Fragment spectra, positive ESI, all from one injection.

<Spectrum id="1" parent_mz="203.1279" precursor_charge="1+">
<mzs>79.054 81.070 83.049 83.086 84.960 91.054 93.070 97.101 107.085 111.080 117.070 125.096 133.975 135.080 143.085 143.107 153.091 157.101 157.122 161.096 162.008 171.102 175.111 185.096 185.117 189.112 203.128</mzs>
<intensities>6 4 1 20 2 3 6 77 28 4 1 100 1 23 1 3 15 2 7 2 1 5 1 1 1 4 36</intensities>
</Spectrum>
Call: The ion is C10H19O4+. May be an in-source fragment. Confidence 1.00. tR 9.3 min.
Fragment ions: 79.054: C6H7+ (C4H12O4 lost); 81.070: C6H9+ (C4H10O4 lost); 83.086: C6H11+ (C4H8O4 lost); 93.070: C7H9+ (C3H10O4 lost); 97.101: C7H13+ (C3H6O4 lost); 107.085: C8H11+ (C2H8O4 lost); 125.096: C8H13O+ (C2H6O3 lost); 135.080: C9H11O+ (CH8O3 lost); 153.091: C9H13O2+ (CH6O2 lost); 157.122: C9H17O2+ (CH2O2 lost); 171.102: C9H15O3+ (CH4O lost); 189.112: C9H17O4+ (CH2 lost); 203.128: C10H19O4+ (precursor)

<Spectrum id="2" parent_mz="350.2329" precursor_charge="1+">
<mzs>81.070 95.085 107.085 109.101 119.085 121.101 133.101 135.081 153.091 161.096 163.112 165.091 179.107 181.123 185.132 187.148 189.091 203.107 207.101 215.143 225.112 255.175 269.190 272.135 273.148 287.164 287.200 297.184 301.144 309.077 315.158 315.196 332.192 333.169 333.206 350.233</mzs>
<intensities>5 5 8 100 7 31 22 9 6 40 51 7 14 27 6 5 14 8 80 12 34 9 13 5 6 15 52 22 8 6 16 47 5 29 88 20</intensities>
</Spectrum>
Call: C20H32NO4+; most likely C20H28O4 as [M+NH4]+. No structure assigned. Confidence 0.98. tR 9.3 min.
Fragment ions: 81.070: C6H9+; 95.085: C7H11+; 107.085: C8H11+; 109.101: C8H13+; 119.085: C9H11+; 121.101: C9H13+; 133.101: C10H13+; 135.081: C9H11O+; 153.091: C9H13O2+ (C11H19NO2 lost); 161.096: C11H13O+ (C9H19NO3 lost); 163.112: C11H15O+ (C9H17NO3 lost); 165.091: C10H13O2+ (C10H19NO2 lost); 179.107: C11H15O2+ (C9H17NO2 lost); 181.123: C11H17O2+ (C9H15NO2 lost); 185.132: C14H17+ (C6H15NO4 lost); 187.148: C14H19+ (C6H13NO4 lost); 189.091: C12H13O2+ (C8H19NO2 lost); 203.107: C13H15O2+ (C7H17NO2 lost); 207.101: C12H15O3+ (C8H17NO lost); 215.143: C15H19O+ (C5H13NO3 lost); 225.112: C12H17O4+ (C8H15N lost); 255.175: C18H23O+ (C2H9NO3 lost); 269.190: C19H25O+ (CH7NO3 lost); 273.148: C17H21O3+ (C3H11NO lost); 287.164: C18H23O3+ (C2H9NO lost); 287.200: C19H27O2+ (CH5NO2 lost); 297.184: C20H25O2+ (2 H2O + NH3 lost); 315.196: C20H27O3+ (H2O + NH3 lost); 333.206: C20H29O4+ (NH3 lost); 350.233: C20H32NO4+ (precursor)

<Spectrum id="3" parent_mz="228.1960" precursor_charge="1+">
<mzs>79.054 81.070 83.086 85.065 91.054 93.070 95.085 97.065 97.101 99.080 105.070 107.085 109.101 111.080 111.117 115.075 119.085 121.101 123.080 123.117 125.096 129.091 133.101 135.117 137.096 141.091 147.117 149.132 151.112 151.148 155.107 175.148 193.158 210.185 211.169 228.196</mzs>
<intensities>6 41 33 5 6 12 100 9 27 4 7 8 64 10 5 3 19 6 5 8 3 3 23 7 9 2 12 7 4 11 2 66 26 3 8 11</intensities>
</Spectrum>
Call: The ion is C13H26NO2+. Likely class: Fatty Acyls. Confidence 1.00. tR 9.3 min.
Fragment ions: 79.054: C6H7+ (C7H19NO2 lost); 81.070: C6H9+ (C7H17NO2 lost); 83.086: C6H11+ (C7H15NO2 lost); 85.065: C5H9O+ (C8H17NO lost); 91.054: C7H7+ (C6H19NO2 lost); 93.070: C7H9+ (C6H17NO2 lost); 95.085: C7H11+ (C6H15NO2 lost); 97.065: C6H9O+ (C7H17NO lost); 97.101: C7H13+ (C6H13NO2 lost); 105.070: C8H9+ (C5H17NO2 lost); 107.085: C8H11+ (C5H15NO2 lost); 109.101: C8H13+ (C5H13NO2 lost); 111.080: C7H11O+ (C6H15NO lost); 111.117: C8H15+ (C5H11NO2 lost); 119.085: C9H11+ (C4H15NO2 lost); 121.101: C9H13+ (C4H13NO2 lost); 123.080: C8H11O+ (C5H15NO lost); 123.117: C9H15+ (C4H11NO2 lost); 133.101: C10H13+ (C3H13NO2 lost); 135.117: C10H15+ (C3H11NO2 lost); 147.117: C11H15+ (C2H11NO2 lost); 149.132: C11H17+ (C2H9NO2 lost); 151.148: C11H19+ (C2H7NO2 lost); 175.148: C13H19+ (2 H2O + NH3 lost); 193.158: C13H21O+ (H2O + NH3 lost); 211.169: C13H23O2+ (NH3 lost); 228.196: C13H26NO2+ (precursor)

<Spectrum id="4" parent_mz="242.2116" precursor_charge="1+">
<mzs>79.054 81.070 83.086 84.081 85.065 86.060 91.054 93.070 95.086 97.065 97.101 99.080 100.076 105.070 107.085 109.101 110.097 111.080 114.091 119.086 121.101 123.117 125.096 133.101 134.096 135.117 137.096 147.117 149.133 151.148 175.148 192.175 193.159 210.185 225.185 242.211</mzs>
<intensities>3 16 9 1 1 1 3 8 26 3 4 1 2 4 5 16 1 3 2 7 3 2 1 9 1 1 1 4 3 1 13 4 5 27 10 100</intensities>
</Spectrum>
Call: The ion is C14H28NO2+. Confidence 1.00. tR 9.3 min.
Fragment ions: 79.054: C6H7+ (C8H21NO2 lost); 81.070: C6H9+ (C8H19NO2 lost); 83.086: C6H11+ (C8H17NO2 lost); 85.065: C5H9O+ (C9H19NO lost); 91.054: C7H7+ (C7H21NO2 lost); 93.070: C7H9+ (C7H19NO2 lost); 95.086: C7H11+ (C7H17NO2 lost); 97.065: C6H9O+ (C8H19NO lost); 97.101: C7H13+ (C7H15NO2 lost); 99.080: C6H11O+ (C8H17NO lost); 100.076: C5H10NO+ (C9H18O lost); 105.070: C8H9+ (C6H19NO2 lost); 107.085: C8H11+ (C6H17NO2 lost); 109.101: C8H13+ (C6H15NO2 lost); 111.080: C7H11O+ (C7H17NO lost); 114.091: C6H12NO+ (C8H16O lost); 119.086: C9H11+ (C5H17NO2 lost); 121.101: C9H13+ (C5H15NO2 lost); 123.117: C9H15+ (C5H13NO2 lost); 125.096: C8H13O+ (C6H15NO lost); 133.101: C10H13+ (C4H15NO2 lost); 147.117: C11H15+ (C3H13NO2 lost); 149.133: C11H17+ (C3H11NO2 lost); 175.148: C13H19+ (CH9NO2 lost); 192.175: C13H22N+ (CH6O2 lost); 193.159: C13H21O+ (CH7NO lost); 210.185: C13H24NO+ (CH4O lost); 225.185: C14H25O2+ (NH3 lost); 242.211: C14H28NO2+ (precursor)

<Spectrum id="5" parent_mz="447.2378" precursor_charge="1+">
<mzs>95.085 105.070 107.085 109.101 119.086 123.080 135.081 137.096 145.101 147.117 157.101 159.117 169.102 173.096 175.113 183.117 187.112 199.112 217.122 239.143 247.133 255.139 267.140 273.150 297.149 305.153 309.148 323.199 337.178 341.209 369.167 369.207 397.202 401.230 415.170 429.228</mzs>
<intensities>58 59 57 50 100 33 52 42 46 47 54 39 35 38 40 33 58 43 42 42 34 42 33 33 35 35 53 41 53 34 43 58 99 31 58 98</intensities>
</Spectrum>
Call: The ion is C25H35O7+. Confidence 0.97. tR 9.2 min.
Fragment ions: 95.085: C7H11+; 105.070: C8H9+; 107.085: C8H11+; 109.101: C8H13+; 119.086: C9H11+; 123.080: C8H11O+; 135.081: C9H11O+; 137.096: C9H13O+; 145.101: C11H13+; 147.117: C11H15+; 157.101: C12H13+; 159.117: C12H15+; 169.102: C13H13+; 173.096: C12H13O+; 175.113: C12H15O+; 183.117: C14H15+; 187.112: C13H15O+; 199.112: C14H15O+; 217.122: C14H17O2+; 239.143: C17H19O+; 247.133: C15H19O3+; 255.139: C17H19O2+ (C8H16O5 lost); 297.149: C19H21O3+ (C6H14O4 lost); 369.207: C23H29O4+ (C2H6O3 lost); 397.202: C24H29O5+ (CH6O2 lost); 429.228: C25H33O6+ (H2O lost)

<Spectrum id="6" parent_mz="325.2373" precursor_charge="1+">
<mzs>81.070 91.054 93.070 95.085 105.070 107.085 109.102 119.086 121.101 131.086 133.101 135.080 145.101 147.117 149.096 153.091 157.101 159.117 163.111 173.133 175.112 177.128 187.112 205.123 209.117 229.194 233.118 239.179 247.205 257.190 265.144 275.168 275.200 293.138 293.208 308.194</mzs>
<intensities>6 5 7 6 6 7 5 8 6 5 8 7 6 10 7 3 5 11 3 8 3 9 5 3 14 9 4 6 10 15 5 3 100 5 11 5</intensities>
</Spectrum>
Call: C19H33O4+; most likely C19H32O4 as [M+H]+. No structure assigned. Confidence 0.94. tR 9.3 min.
Fragment ions: 81.070: C6H9+; 91.054: C7H7+; 93.070: C7H9+; 95.085: C7H11+; 105.070: C8H9+; 107.085: C8H11+; 109.102: C8H13+; 119.086: C9H11+; 121.101: C9H13+; 131.086: C10H11+ (C9H22O4 lost); 133.101: C10H13+ (C9H20O4 lost); 135.080: C9H11O+ (C10H22O3 lost); 145.101: C11H13+ (C8H20O4 lost); 147.117: C11H15+ (C8H18O4 lost); 149.096: C10H13O+ (C9H20O3 lost); 157.101: C12H13+ (C7H20O4 lost); 159.117: C12H15+ (C7H18O4 lost); 173.133: C13H17+ (C6H16O4 lost); 177.128: C12H17O+ (C7H16O3 lost); 209.117: C12H17O3+ (C7H16O lost); 229.194: C17H25+ (C2H8O4 lost); 239.179: C18H23+ (CH10O4 lost); 247.205: C17H27O+ (C2H6O3 lost); 257.190: C18H25O+ (CH8O3 lost); 275.200: C18H27O2+ (CH6O2 lost)

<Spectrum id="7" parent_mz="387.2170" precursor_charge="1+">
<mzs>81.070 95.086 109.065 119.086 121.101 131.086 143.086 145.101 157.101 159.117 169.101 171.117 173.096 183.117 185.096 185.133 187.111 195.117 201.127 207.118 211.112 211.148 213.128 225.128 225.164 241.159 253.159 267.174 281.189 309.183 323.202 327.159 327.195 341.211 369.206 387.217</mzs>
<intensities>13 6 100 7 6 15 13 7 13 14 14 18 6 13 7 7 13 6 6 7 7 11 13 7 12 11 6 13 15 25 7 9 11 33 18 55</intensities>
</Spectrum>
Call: The ion is C23H31O5+. Confidence 1.00. tR 9.3 min.
Fragment ions: 81.070: C6H9+; 95.086: C7H11+; 109.065: C7H9O+; 119.086: C9H11+; 121.101: C9H13+; 131.086: C10H11+; 143.086: C11H11+; 145.101: C11H13+; 157.101: C12H13+; 159.117: C12H15+; 169.101: C13H13+; 171.117: C13H15+; 173.096: C12H13O+; 183.117: C14H15+; 185.096: C13H13O+; 185.133: C14H17+; 187.111: C13H15O+; 195.117: C15H15+ (C8H16O5 lost); 201.127: C14H17O+ (C9H14O4 lost); 207.118: C16H15+ (C7H16O5 lost); 211.112: C15H15O+ (C8H16O4 lost); 211.148: C16H19+ (C7H12O5 lost); 213.128: C15H17O+ (C8H14O4 lost); 225.128: C16H17O+ (C7H14O4 lost); 225.164: C17H21+ (C6H10O5 lost); 241.159: C17H21O+ (C6H10O4 lost); 253.159: C18H21O+ (C5H10O4 lost); 267.174: C19H23O+ (C4H8O4 lost); 281.189: C20H25O+ (C3H6O4 lost); 323.202: C22H27O2+ (CH2O2 + H2O lost); 327.159: C20H23O4+ (C3H8O lost); 327.195: C21H27O3+ (C2H4O2 lost); 341.211: C22H29O3+ (CH2O2 lost); 369.206: C23H29O4+ (H2O lost); 387.217: C23H31O5+ (precursor)

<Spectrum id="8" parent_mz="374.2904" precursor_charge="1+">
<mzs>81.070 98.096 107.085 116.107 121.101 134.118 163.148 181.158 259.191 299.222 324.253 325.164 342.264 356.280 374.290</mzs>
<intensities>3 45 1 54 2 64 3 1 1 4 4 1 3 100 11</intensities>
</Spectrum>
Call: Ion formula probably C20H40NO5+. Confidence 0.82. tR 9.3 min.
Fragment ions: 98.096: C6H12N+; 116.107: C6H14NO+; 134.118: C6H16NO2+; 324.253: C19H34NO3+ (CH6O2 lost); 356.280: C20H38NO4+ (H2O lost); 374.290: C20H40NO5+ (precursor)

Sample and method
Source given for the study: environmental samples
Mass spectrometer: Q Exactive
Method: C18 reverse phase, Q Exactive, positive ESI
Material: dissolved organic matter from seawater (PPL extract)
Extract: solid phase extraction (PPL), methanol
Title: Lab ETNP 2017 and 2018
MassIVE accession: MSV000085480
